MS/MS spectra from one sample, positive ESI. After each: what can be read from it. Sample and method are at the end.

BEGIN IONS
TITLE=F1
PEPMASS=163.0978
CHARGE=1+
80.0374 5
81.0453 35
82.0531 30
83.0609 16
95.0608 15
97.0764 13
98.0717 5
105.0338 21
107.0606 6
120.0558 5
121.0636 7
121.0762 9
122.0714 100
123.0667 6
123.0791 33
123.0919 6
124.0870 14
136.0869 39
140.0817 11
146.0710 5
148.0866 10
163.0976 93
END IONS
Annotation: Composition C8H11N4+; not identified further. RT 7.3 min.
Annotated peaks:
81.0453 = C4H5N2+
83.0609 = C4H7N2+
95.0608 = C5H7N2+
97.0764 = C5H9N2+
98.0717 = C4H8N3+
107.0606 = C6H7N2+
120.0558 = C6H6N3+
121.0762 = C7H9N2+
122.0714 = C6H8N3+
124.0870 = C6H10N3+
136.0869 = C7H10N3+
146.0710 = C8H8N3+
163.0976 = precursor

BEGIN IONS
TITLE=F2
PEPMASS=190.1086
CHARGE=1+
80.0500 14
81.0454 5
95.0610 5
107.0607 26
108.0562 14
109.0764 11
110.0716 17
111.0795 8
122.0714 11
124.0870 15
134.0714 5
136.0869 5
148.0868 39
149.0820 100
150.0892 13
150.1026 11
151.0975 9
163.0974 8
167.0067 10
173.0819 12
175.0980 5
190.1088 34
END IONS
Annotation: Composition C9H12N5+; not identified further. RT 7.3 min.
Annotated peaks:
80.0500 = C5H6N+
81.0454 = C4H5N2+
95.0610 = C5H7N2+
107.0607 = C6H7N2+
108.0562 = C5H6N3+
109.0764 = C6H9N2+
110.0716 = C5H8N3+
122.0714 = C6H8N3+
124.0870 = C6H10N3+
134.0714 = C7H8N3+
136.0869 = C7H10N3+
148.0868 = C8H10N3+
149.0820 = C7H9N4+
150.0892 = C7H10N4+•
150.1026 = C8H12N3+
151.0975 = C7H11N4+
163.0974 = C8H11N4+
173.0819 = C9H9N4+
190.1088 = precursor

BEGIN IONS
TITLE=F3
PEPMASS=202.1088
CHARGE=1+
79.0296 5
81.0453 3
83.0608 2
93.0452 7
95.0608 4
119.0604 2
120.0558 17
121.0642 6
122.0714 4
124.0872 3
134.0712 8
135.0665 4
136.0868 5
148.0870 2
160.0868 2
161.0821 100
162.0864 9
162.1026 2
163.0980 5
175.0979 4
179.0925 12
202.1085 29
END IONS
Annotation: Composition C10H12N5+; not identified further. RT 7.4 min.
Annotated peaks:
79.0296 = C4H3N2+
93.0452 = C5H5N2+
95.0608 = C5H7N2+
120.0558 = C6H6N3+
134.0712 = C7H8N3+
136.0868 = C7H10N3+
161.0821 = C8H9N4+
163.0980 = C8H11N4+
202.1085 = precursor

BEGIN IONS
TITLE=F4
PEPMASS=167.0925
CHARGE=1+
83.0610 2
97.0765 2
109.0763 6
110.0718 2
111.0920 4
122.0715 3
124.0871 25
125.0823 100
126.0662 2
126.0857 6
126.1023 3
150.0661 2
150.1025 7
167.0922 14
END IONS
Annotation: C7H11N4O+; most likely C7H10N4O as [M+H]+. No structure assigned. Likely class: Organonitrogen compounds. RT 7.4 min.
Structure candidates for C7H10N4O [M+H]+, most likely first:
0.06 CC(=O)Nc1nc(C)nc(C)n1 (in silico)
0.05 CC(=O)Nc1nnc(C)c(C)n1 (in silico)
0.04 N-[6-(methylamino)pyrimidin-4-yl]acetamide, CNc1cc(NC(C)=O)ncn1
0.85 not listed
Annotated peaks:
109.0763 = C6H9N2+
124.0871 = C6H10N3+
125.0823 = C5H9N4+
167.0922 = precursor

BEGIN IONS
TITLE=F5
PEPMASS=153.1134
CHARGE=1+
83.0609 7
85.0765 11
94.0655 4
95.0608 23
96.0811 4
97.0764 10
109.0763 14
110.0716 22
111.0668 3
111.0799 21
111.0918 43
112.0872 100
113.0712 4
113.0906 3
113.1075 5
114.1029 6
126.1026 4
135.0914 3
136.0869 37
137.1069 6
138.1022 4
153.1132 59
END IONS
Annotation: Composition C7H13N4+; not identified further. RT 7.4 min.
Annotated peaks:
83.0609 = C4H7N2+
85.0765 = C4H9N2+
94.0655 = C6H8N+
95.0608 = C5H7N2+
97.0764 = C5H9N2+
109.0763 = C6H9N2+
110.0716 = C5H8N3+
111.0918 = C6H11N2+
112.0872 = C5H10N3+
113.1075 = C6H13N2+
114.1029 = C5H12N3+
136.0869 = C7H10N3+
153.1132 = precursor

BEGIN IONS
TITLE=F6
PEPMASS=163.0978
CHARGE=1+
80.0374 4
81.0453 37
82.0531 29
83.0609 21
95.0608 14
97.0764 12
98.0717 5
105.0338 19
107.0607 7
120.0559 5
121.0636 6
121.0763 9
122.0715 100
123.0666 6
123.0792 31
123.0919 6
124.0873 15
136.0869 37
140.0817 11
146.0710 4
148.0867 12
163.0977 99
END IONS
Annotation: Composition C8H11N4+; not identified further. RT 7.4 min.
Annotated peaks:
81.0453 = C4H5N2+
83.0609 = C4H7N2+
95.0608 = C5H7N2+
97.0764 = C5H9N2+
98.0717 = C4H8N3+
107.0607 = C6H7N2+
120.0559 = C6H6N3+
121.0763 = C7H9N2+
122.0715 = C6H8N3+
124.0873 = C6H10N3+
136.0869 = C7H10N3+
146.0710 = C8H8N3+
163.0977 = precursor

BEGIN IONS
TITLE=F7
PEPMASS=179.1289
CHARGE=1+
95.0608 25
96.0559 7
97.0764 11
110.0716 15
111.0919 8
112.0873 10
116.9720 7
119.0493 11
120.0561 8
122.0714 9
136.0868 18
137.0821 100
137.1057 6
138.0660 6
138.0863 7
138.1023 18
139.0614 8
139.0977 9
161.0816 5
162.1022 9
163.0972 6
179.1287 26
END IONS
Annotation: Composition C9H15N4+; not identified further. RT 7.4 min.
Annotated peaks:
95.0608 = C5H7N2+
96.0559 = C4H6N3+
97.0764 = C5H9N2+
110.0716 = C5H8N3+
111.0919 = C6H11N2+
112.0873 = C5H10N3+
120.0561 = C6H6N3+
122.0714 = C6H8N3+
136.0868 = C7H10N3+
137.0821 = C6H9N4+
138.1023 = C7H12N3+
139.0977 = C6H11N4+
162.1022 = C9H12N3+
163.0972 = C8H11N4+
179.1287 = precursor

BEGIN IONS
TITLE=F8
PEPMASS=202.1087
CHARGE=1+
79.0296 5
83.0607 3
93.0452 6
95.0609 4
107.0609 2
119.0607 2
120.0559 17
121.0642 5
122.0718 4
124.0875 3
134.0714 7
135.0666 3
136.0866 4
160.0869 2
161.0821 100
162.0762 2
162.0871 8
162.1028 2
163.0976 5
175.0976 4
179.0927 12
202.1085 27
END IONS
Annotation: Composition C10H12N5+; not identified further. RT 7.5 min.
Annotated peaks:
79.0296 = C4H3N2+
93.0452 = C5H5N2+
120.0559 = C6H6N3+
134.0714 = C7H8N3+
161.0821 = C8H9N4+
163.0976 = C8H11N4+
175.0976 = C9H11N4+
202.1085 = precursor

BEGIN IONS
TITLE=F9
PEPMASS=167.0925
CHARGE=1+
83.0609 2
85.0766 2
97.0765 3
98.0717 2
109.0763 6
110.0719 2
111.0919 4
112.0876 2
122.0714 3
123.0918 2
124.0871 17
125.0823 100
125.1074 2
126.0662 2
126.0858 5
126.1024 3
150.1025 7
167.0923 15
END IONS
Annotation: C7H11N4O+; most likely C7H10N4O as [M+H]+. No structure assigned. Likely class: Organonitrogen compounds. RT 7.5 min.
Structure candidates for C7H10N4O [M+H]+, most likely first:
0.06 CC(=O)Nc1nc(C)nc(C)n1 (in silico)
0.05 CC(=O)Nc1nnc(C)c(C)n1 (in silico)
0.04 N-[6-(methylamino)pyrimidin-4-yl]acetamide, CNc1cc(NC(C)=O)ncn1
0.85 not listed
Annotated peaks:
109.0763 = C6H9N2+
124.0871 = C6H10N3+
125.0823 = C5H9N4+
167.0923 = precursor

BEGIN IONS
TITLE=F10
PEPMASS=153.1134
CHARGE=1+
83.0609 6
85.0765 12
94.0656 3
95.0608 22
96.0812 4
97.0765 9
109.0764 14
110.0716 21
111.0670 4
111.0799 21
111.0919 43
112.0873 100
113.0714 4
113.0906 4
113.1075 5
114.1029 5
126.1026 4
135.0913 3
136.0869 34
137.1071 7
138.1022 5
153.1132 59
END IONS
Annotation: Composition C7H13N4+; not identified further. RT 7.5 min.
Annotated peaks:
83.0609 = C4H7N2+
85.0765 = C4H9N2+
95.0608 = C5H7N2+
97.0765 = C5H9N2+
109.0764 = C6H9N2+
110.0716 = C5H8N3+
111.0919 = C6H11N2+
112.0873 = C5H10N3+
113.1075 = C6H13N2+
114.1029 = C5H12N3+
136.0869 = C7H10N3+
153.1132 = precursor

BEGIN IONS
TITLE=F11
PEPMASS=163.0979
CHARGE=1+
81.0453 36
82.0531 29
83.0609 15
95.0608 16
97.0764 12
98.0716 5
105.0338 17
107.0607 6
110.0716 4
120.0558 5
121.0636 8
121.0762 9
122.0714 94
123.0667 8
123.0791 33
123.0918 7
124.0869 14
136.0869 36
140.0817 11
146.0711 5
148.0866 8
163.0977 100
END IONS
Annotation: Composition C8H11N4+; not identified further. RT 7.5 min.
Annotated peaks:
81.0453 = C4H5N2+
83.0609 = C4H7N2+
95.0608 = C5H7N2+
97.0764 = C5H9N2+
98.0716 = C4H8N3+
107.0607 = C6H7N2+
110.0716 = C5H8N3+
120.0558 = C6H6N3+
121.0762 = C7H9N2+
122.0714 = C6H8N3+
124.0869 = C6H10N3+
136.0869 = C7H10N3+
146.0711 = C8H8N3+
163.0977 = precursor

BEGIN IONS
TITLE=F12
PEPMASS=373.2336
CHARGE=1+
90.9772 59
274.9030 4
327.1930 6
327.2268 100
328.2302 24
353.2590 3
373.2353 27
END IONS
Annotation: Unassigned. RT 7.5 min.

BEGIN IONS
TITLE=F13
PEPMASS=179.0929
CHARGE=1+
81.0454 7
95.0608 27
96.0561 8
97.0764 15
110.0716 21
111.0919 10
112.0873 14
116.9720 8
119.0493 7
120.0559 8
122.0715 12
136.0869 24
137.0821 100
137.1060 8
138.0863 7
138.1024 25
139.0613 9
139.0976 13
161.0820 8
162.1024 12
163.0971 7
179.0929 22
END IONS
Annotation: Composition C8H11N4O+; not identified further. RT 7.5 min.
Annotated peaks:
81.0454 = C4H5N2+
95.0608 = C5H7N2+
96.0561 = C4H6N3+
97.0764 = C5H9N2+
110.0716 = C5H8N3+
111.0919 = C6H11N2+
112.0873 = C5H10N3+
120.0559 = C6H6N3+
122.0715 = C6H8N3+
136.0869 = C7H10N3+
137.0821 = C6H9N4+
139.0613 = C5H7N4O+
161.0820 = C8H9N4+
179.0929 = precursor

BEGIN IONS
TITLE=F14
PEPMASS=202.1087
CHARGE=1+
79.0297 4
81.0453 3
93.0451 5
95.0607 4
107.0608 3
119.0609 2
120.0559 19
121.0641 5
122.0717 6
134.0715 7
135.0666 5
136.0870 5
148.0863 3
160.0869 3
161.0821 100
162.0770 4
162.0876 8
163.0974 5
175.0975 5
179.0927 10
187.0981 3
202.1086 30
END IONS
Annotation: Composition C10H12N5+; not identified further. RT 7.6 min.
Annotated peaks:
79.0297 = C4H3N2+
93.0451 = C5H5N2+
95.0607 = C5H7N2+
120.0559 = C6H6N3+
122.0717 = C6H8N3+
134.0715 = C7H8N3+
136.0870 = C7H10N3+
161.0821 = C8H9N4+
162.0770 = C7H8N5+
163.0974 = C8H11N4+
175.0975 = C9H11N4+
202.1086 = precursor

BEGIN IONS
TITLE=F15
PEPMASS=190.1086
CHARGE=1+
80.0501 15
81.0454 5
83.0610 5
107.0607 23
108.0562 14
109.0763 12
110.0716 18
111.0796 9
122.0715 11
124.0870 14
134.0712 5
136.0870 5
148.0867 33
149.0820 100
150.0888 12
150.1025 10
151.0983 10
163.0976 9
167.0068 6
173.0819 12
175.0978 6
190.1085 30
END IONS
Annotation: Composition C9H12N5+; not identified further. RT 7.6 min.
Annotated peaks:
80.0501 = C5H6N+
81.0454 = C4H5N2+
83.0610 = C4H7N2+
107.0607 = C6H7N2+
108.0562 = C5H6N3+
109.0763 = C6H9N2+
110.0716 = C5H8N3+
122.0715 = C6H8N3+
124.0870 = C6H10N3+
134.0712 = C7H8N3+
136.0870 = C7H10N3+
148.0867 = C8H10N3+
149.0820 = C7H9N4+
150.1025 = C8H12N3+
151.0983 = C7H11N4+
163.0976 = C8H11N4+
173.0819 = C9H9N4+
190.1085 = precursor

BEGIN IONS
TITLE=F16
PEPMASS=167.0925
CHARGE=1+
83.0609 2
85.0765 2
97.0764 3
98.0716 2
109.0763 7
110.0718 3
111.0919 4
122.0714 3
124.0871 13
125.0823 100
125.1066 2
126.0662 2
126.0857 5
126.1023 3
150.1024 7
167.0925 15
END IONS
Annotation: C7H11N4O+; most likely C7H10N4O as [M+H]+. No structure assigned. Likely class: Organonitrogen compounds. RT 7.6 min.
Structure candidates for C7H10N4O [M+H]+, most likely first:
0.06 CC(=O)Nc1nc(C)nc(C)n1 (in silico)
0.05 CC(=O)Nc1nnc(C)c(C)n1 (in silico)
0.04 N-[6-(methylamino)pyrimidin-4-yl]acetamide, CNc1cc(NC(C)=O)ncn1
0.85 not listed
Annotated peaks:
109.0763 = C6H9N2+
124.0871 = C6H10N3+
125.0823 = C5H9N4+
167.0925 = precursor

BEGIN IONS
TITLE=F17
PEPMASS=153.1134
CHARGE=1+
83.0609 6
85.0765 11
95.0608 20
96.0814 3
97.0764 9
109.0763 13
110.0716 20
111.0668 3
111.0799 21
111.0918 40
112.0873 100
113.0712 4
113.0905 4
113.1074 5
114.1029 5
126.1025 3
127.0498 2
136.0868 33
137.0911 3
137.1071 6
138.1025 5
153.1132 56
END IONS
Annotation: Composition C7H13N4+; not identified further. RT 7.6 min.
Annotated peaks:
83.0609 = C4H7N2+
85.0765 = C4H9N2+
95.0608 = C5H7N2+
97.0764 = C5H9N2+
109.0763 = C6H9N2+
110.0716 = C5H8N3+
111.0918 = C6H11N2+
112.0873 = C5H10N3+
113.1074 = C6H13N2+
114.1029 = C5H12N3+
136.0868 = C7H10N3+
153.1132 = precursor

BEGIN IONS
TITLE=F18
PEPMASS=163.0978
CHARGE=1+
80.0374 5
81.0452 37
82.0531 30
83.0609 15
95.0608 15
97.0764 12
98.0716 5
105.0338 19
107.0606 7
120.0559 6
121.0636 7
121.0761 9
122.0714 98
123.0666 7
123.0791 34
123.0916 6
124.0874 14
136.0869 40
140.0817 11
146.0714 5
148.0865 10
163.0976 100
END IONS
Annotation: Composition C8H11N4+; not identified further. RT 7.6 min.
Annotated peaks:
81.0452 = C4H5N2+
83.0609 = C4H7N2+
95.0608 = C5H7N2+
97.0764 = C5H9N2+
98.0716 = C4H8N3+
107.0606 = C6H7N2+
120.0559 = C6H6N3+
121.0761 = C7H9N2+
122.0714 = C6H8N3+
124.0874 = C6H10N3+
136.0869 = C7H10N3+
146.0714 = C8H8N3+
163.0976 = precursor

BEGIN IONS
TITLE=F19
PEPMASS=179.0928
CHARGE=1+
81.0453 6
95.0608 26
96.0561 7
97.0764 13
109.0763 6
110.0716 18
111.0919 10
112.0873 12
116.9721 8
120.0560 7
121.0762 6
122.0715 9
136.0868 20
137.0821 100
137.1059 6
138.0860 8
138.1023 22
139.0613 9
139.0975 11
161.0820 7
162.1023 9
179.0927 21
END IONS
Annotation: Composition C8H11N4O+; not identified further. RT 7.6 min.
Annotated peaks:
81.0453 = C4H5N2+
95.0608 = C5H7N2+
96.0561 = C4H6N3+
97.0764 = C5H9N2+
109.0763 = C6H9N2+
110.0716 = C5H8N3+
111.0919 = C6H11N2+
112.0873 = C5H10N3+
120.0560 = C6H6N3+
121.0762 = C7H9N2+
122.0715 = C6H8N3+
136.0868 = C7H10N3+
137.0821 = C6H9N4+
139.0613 = C5H7N4O+
161.0820 = C8H9N4+
179.0927 = precursor

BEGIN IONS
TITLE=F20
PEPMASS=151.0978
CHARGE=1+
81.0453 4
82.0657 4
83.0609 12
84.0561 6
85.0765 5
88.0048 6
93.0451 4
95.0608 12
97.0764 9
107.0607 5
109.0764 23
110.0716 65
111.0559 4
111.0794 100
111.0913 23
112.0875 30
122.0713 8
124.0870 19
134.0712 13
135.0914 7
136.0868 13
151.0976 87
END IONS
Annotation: Composition C7H11N4+; not identified further. RT 7.6 min.
Annotated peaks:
81.0453 = C4H5N2+
82.0657 = C5H8N+
83.0609 = C4H7N2+
84.0561 = C3H6N3+
85.0765 = C4H9N2+
93.0451 = C5H5N2+
95.0608 = C5H7N2+
97.0764 = C5H9N2+
107.0607 = C6H7N2+
109.0764 = C6H9N2+
110.0716 = C5H8N3+
111.0913 = C6H11N2+
112.0875 = C5H10N3+
122.0713 = C6H8N3+
124.0870 = C6H10N3+
134.0712 = C7H8N3+
151.0976 = precursor

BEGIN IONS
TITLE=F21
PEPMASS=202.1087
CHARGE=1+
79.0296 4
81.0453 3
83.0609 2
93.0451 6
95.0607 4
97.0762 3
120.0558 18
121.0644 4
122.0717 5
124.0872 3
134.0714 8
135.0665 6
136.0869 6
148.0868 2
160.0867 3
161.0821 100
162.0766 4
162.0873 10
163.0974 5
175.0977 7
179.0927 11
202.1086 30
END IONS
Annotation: Composition C10H12N5+; not identified further. RT 7.7 min.
Annotated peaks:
79.0296 = C4H3N2+
93.0451 = C5H5N2+
95.0607 = C5H7N2+
120.0558 = C6H6N3+
122.0717 = C6H8N3+
134.0714 = C7H8N3+
136.0869 = C7H10N3+
161.0821 = C8H9N4+
162.0766 = C7H8N5+
163.0974 = C8H11N4+
175.0977 = C9H11N4+
202.1086 = precursor

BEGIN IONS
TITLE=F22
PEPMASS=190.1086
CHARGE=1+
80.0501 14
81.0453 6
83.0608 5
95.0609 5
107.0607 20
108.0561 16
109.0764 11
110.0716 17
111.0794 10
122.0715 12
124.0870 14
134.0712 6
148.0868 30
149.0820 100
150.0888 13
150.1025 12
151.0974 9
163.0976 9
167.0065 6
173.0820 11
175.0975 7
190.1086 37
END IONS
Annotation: Composition C9H12N5+; not identified further. RT 7.7 min.
Annotated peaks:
80.0501 = C5H6N+
81.0453 = C4H5N2+
83.0608 = C4H7N2+
95.0609 = C5H7N2+
107.0607 = C6H7N2+
108.0561 = C5H6N3+
109.0764 = C6H9N2+
110.0716 = C5H8N3+
122.0715 = C6H8N3+
124.0870 = C6H10N3+
134.0712 = C7H8N3+
148.0868 = C8H10N3+
149.0820 = C7H9N4+
150.1025 = C8H12N3+
151.0974 = C7H11N4+
163.0976 = C8H11N4+
173.0820 = C9H9N4+
190.1086 = precursor

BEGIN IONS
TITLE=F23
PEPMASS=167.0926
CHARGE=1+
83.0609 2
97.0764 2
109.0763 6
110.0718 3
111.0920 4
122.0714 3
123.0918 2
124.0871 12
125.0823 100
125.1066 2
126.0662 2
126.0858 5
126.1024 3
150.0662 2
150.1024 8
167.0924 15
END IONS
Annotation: C7H11N4O+; most likely C7H10N4O as [M+H]+. No structure assigned. Likely class: Organonitrogen compounds. RT 7.7 min.
Structure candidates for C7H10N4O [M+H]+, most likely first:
0.06 CC(=O)Nc1nc(C)nc(C)n1 (in silico)
0.05 CC(=O)Nc1nnc(C)c(C)n1 (in silico)
0.04 N-[6-(methylamino)pyrimidin-4-yl]acetamide, CNc1cc(NC(C)=O)ncn1
0.85 not listed
Annotated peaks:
109.0763 = C6H9N2+
111.0920 = C6H11N2+
124.0871 = C6H10N3+
125.0823 = C5H9N4+
167.0924 = precursor

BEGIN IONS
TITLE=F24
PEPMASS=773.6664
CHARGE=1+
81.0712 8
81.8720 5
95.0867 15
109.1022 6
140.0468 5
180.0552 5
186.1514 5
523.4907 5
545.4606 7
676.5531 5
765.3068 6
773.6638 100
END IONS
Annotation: Unassigned. RT 7.7 min.

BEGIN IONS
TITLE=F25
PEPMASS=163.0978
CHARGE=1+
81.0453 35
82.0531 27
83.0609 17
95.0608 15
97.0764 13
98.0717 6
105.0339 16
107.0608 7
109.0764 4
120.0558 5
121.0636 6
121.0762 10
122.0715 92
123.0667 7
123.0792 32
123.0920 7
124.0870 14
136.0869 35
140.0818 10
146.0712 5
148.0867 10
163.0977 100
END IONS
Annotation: Composition C8H11N4+; not identified further. RT 7.7 min.
Annotated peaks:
81.0453 = C4H5N2+
83.0609 = C4H7N2+
95.0608 = C5H7N2+
97.0764 = C5H9N2+
98.0717 = C4H8N3+
107.0608 = C6H7N2+
109.0764 = C6H9N2+
120.0558 = C6H6N3+
121.0762 = C7H9N2+
122.0715 = C6H8N3+
124.0870 = C6H10N3+
136.0869 = C7H10N3+
146.0712 = C8H8N3+
163.0977 = precursor

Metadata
Source given for the study: Bike
Acquired on: Q Exactive
Study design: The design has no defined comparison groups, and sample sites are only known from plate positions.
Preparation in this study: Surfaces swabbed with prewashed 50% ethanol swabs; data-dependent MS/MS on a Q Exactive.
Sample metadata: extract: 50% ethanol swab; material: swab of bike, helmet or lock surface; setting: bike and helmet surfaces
Project: Wide MS Course Human Habitat Group 1
